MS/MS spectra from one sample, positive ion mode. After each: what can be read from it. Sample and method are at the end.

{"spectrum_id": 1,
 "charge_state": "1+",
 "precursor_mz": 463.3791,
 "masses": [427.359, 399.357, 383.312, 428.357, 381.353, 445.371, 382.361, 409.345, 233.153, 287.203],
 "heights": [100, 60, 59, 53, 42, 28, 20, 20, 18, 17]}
Likely formula C29H50O4 ([M+H]+, ion C29H51O4+). Likely class: Steroids and steroid derivatives. (p = 0.94). Eluted at 5.8 min.
Peak assignments: m/z 233.153 C15H21O2+; m/z 381.353 C28H45+ (CH6O4 lost); m/z 383.312 C23H43O4+ (C6H8 lost); m/z 399.357 C28H47O+ (CH2O2 + H2O lost); m/z 409.345 C29H45O+ (3 H2O lost); m/z 427.359 C29H47O2+ (2 H2O lost)

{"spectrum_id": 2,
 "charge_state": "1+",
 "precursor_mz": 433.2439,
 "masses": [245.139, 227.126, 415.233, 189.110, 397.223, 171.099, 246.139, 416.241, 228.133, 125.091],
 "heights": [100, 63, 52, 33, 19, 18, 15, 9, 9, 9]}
Tentative composition C21H37O9+. Eluted at 3.4 min.
Peak assignments: m/z 171.099 C9H15O3+; m/z 189.110 C9H17O4+; m/z 227.126 C12H19O4+; m/z 245.139 C12H21O5+; m/z 397.223 C21H33O7+ (2 H2O lost); m/z 415.233 C21H35O8+ (H2O lost)

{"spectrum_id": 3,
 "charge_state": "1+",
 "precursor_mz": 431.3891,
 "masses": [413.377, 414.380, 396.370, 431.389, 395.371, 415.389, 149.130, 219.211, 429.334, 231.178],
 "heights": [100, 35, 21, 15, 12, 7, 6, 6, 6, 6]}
Composition C29H51O2+; not identified further. (p = 0.91). Eluted at 5.7 min.
Peak assignments: m/z 219.211 C16H27+; m/z 413.377 C29H49O+ (H2O lost); m/z 431.389 C29H51O2+ (precursor)

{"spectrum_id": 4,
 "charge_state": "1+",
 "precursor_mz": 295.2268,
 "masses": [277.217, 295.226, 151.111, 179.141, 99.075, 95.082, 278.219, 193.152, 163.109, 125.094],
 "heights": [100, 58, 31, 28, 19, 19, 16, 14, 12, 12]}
Composition C18H31O3+; not identified further. (p = 0.99). Eluted at 4.1 min.
Peak assignments: m/z 151.111 C10H15O+; m/z 179.141 C12H19O+; m/z 277.217 C18H29O2+ (H2O lost); m/z 295.226 C18H31O3+ (precursor)

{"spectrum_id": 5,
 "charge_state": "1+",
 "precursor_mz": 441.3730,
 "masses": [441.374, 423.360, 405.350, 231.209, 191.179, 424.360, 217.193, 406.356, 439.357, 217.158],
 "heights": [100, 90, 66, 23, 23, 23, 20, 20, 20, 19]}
Composition C30H49O2+; not identified further. (p = 0.99). Eluted at 5.5 min.
Peak assignments: m/z 191.179 C14H23+; m/z 217.158 C15H21O+; m/z 217.193 C16H25+; m/z 231.209 C17H27+; m/z 405.350 C30H45+ (2 H2O lost); m/z 423.360 C30H47O+ (H2O lost); m/z 441.374 C30H49O2+ (precursor)

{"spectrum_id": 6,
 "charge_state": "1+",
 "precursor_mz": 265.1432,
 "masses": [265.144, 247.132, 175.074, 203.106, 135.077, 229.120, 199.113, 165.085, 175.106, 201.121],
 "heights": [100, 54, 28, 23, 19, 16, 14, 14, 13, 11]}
Composition C15H21O4+; not identified further. (p = 0.99). Eluted at 2.2 min.
Peak assignments: m/z 175.074 C11H11O2+ (C4H10O2 lost); m/z 203.106 C13H15O2+ (C2H6O2 lost); m/z 229.120 C15H17O2+ (2 H2O lost); m/z 247.132 C15H19O3+ (H2O lost); m/z 265.144 C15H21O4+ (precursor)
Ranked candidates for C15H20O4 [M+H]+: 14% Coronopilin, C=C1C(=O)OC2C1CCC(C)C1(O)CCC(=O)C21C; 86% something else

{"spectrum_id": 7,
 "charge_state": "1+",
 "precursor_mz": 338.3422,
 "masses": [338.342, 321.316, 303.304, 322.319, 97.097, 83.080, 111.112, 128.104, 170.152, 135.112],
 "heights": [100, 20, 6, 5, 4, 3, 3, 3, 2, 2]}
Lipid FA 22:1 amide (C22H43NO, [M+H]+); chains and positions are not fixed. (p = 0.95). Eluted at 5.9 min.
Peak assignments: m/z 170.152 C10H20NO+; m/z 303.304 C22H39+ (H2O + NH3 lost); m/z 321.316 C22H41O+ (NH3 lost); m/z 338.342 C22H44NO+ (precursor)

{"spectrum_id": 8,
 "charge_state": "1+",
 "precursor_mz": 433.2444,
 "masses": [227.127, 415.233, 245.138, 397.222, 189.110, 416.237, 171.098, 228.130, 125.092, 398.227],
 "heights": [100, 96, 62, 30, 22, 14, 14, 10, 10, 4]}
Tentative composition C21H37O9+. Eluted at 3.5 min.
Peak assignments: m/z 189.110 C9H17O4+; m/z 227.127 C12H19O4+; m/z 245.138 C12H21O5+; m/z 397.222 C21H33O7+ (2 H2O lost); m/z 415.233 C21H35O8+ (H2O lost)

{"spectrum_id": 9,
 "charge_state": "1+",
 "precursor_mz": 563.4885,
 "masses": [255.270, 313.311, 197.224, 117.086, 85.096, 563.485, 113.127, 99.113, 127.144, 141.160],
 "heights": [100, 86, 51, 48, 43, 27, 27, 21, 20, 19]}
Likely formula C32H66O7 ([M+H]+, ion C32H67O7+). Likely class: Organooxygen compounds. (p = 0.93). Eluted at 6.4 min.
Peak assignments: m/z 197.224 C14H29+; m/z 255.270 C17H35O+; m/z 313.311 C20H41O2+; m/z 563.485 C32H67O7+ (precursor)
Ranked candidates for C32H66O7 [M+H]+: 19% CCCCCCCCCCCCCCOCC(C)OCC(C)OCC(C)OCC(C)OCC(C)OCC(C)O (in silico); 81% something else

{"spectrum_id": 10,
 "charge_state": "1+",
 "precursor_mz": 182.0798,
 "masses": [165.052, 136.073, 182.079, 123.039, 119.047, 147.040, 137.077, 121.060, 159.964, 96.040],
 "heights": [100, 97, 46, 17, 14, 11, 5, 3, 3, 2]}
[M+H]+ of Tyrosine (C9H11NO3); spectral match. NC(Cc1ccc(O)cc1)C(=O)O. Class: Organic acids and derivatives / Carboxylic acids and derivatives. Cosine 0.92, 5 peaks. Eluted at 0.3 min.
Peak assignments: m/z 119.047 C8H7O+ (CH5NO2 lost); m/z 165.052 C9H9O3+ (NH3 lost); m/z 182.079 C9H12NO3+ (precursor)

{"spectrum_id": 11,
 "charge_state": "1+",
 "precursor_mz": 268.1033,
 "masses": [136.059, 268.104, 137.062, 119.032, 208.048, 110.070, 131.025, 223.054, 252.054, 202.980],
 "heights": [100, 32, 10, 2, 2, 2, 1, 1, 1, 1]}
Adenosine, Nc1ncnc2c1ncn2C1OC(CO)C(O)C1O; C10H13N5O4, [M+H]+. No standard was run. Likely class: Purine nucleosides. (p = 0.90). Eluted at 0.4 min.
Ranked candidates for C10H13N5O4 [M+H]+: 90% Adenosine, Nc1ncnc2c1ncn2C1OC(CO)C(O)C1O; 10% something else

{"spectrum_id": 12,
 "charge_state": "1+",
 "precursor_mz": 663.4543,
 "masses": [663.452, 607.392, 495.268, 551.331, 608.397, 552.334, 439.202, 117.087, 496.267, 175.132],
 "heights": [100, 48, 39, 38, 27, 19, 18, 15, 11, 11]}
[M+H]+ of C42H63O4P. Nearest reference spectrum Tris(2,4-di-tert-butylphenyl)phosphate, CC(C)(C)c1ccc(OP(=O)(Oc2ccc(C(C)(C)C)cc2C(C)(C)C)Oc2ccc(C(C)(C)C)cc2C(C)(C)C)c(C(C)(C)C)c1; the fit is partial, so an isomer is as likely. Class: Organic acids and derivatives > Organic phosphoric acids and derivatives. Eluted at 6.4 min.
Peak assignments: m/z 439.202 C26H32O4P+; m/z 495.268 C30H40O4P+; m/z 551.331 C34H48O4P+; m/z 607.392 C38H56O4P+ (C4H8 lost); m/z 663.452 C42H64O4P+ (precursor)

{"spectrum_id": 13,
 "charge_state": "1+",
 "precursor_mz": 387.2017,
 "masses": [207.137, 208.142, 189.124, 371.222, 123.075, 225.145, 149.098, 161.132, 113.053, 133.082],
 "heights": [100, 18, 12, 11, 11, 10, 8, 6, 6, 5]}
Likely formula C19H30O8 ([M+H]+, ion C19H31O8+). (p = 0.91). Eluted at 2.4 min.
Peak assignments: m/z 161.132 C12H17+; m/z 207.137 C13H19O2+

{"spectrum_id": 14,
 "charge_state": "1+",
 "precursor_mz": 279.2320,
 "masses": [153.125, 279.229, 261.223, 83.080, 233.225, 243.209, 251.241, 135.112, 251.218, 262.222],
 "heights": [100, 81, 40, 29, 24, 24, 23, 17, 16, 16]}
Composition C18H31O2+; not identified further. (p = 0.94). Eluted at 4.7 min.
Peak assignments: m/z 153.125 C10H17O+; m/z 233.225 C17H29+ (CH2O2 lost); m/z 243.209 C18H27+ (2 H2O lost); m/z 261.223 C18H29O+ (H2O lost); m/z 279.229 C18H31O2+ (precursor)

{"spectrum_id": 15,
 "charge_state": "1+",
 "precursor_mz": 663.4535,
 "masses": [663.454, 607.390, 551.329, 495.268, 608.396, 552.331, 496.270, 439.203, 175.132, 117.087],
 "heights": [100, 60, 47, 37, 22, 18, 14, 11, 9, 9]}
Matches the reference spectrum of Tris(2,4-di-tert-butylphenyl)phosphate. Formula C42H63O4P, ion [M+H]+, structure CC(C)(C)c1ccc(OP(=O)(Oc2ccc(C(C)(C)C)cc2C(C)(C)C)Oc2ccc(C(C)(C)C)cc2C(C)(C)C)c(C(C)(C)C)c1. Compound class: Organic phosphoric acids and derivatives. Eluted at 6.4 min.
Peak assignments: m/z 439.203 C26H32O4P+; m/z 495.268 C30H40O4P+; m/z 551.329 C34H48O4P+; m/z 607.390 C38H56O4P+ (C4H8 lost); m/z 663.454 C42H64O4P+ (precursor)

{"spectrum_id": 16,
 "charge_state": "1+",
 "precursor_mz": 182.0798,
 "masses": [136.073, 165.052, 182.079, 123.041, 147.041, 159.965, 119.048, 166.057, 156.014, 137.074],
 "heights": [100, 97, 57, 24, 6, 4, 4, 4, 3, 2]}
[M+H]+ of Tyrosine (C9H11NO3); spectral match. NC(Cc1ccc(O)cc1)C(=O)O. Compound class: Organic acids and derivatives > Carboxylic acids and derivatives. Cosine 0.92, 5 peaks. Eluted at 0.4 min.
Peak assignments: m/z 119.048 C8H7O+ (CH5NO2 lost); m/z 165.052 C9H9O3+ (NH3 lost); m/z 182.079 C9H12NO3+ (precursor)

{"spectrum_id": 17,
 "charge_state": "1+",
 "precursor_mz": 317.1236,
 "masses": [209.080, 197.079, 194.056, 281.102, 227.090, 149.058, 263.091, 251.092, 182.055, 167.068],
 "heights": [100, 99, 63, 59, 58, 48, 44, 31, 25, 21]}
Composition C14H21O8+; not identified further. May be an in-source fragment. (p = 0.98). Eluted at 2.3 min.
Peak assignments: m/z 149.058 C9H9O2+; m/z 167.068 C9H11O3+; m/z 197.079 C10H13O4+; m/z 209.080 C11H13O4+; m/z 227.090 C11H15O5+ (C3H6O3 lost); m/z 251.092 C13H15O5+ (CH6O3 lost); m/z 263.091 C14H15O5+ (3 H2O lost); m/z 281.102 C14H17O6+ (2 H2O lost)

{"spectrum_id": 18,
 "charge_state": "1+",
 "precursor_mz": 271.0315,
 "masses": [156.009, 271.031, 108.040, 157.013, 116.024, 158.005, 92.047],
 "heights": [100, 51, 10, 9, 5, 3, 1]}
Neutral formula C9H10N4O2S2 ([M+H]+); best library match sulfamethizole, SMILES c1cc(S(=O)(=O)Nc2nnc(C)s2)ccc1N. Class: Benzene and substituted derivatives. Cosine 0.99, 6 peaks. Eluted at 2.4 min.

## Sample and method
Sample origin: Homo sapiens
Mass spectrometer: maXis
Material: skin
Clinical group: healthy
Dataset: DrugMetabolism
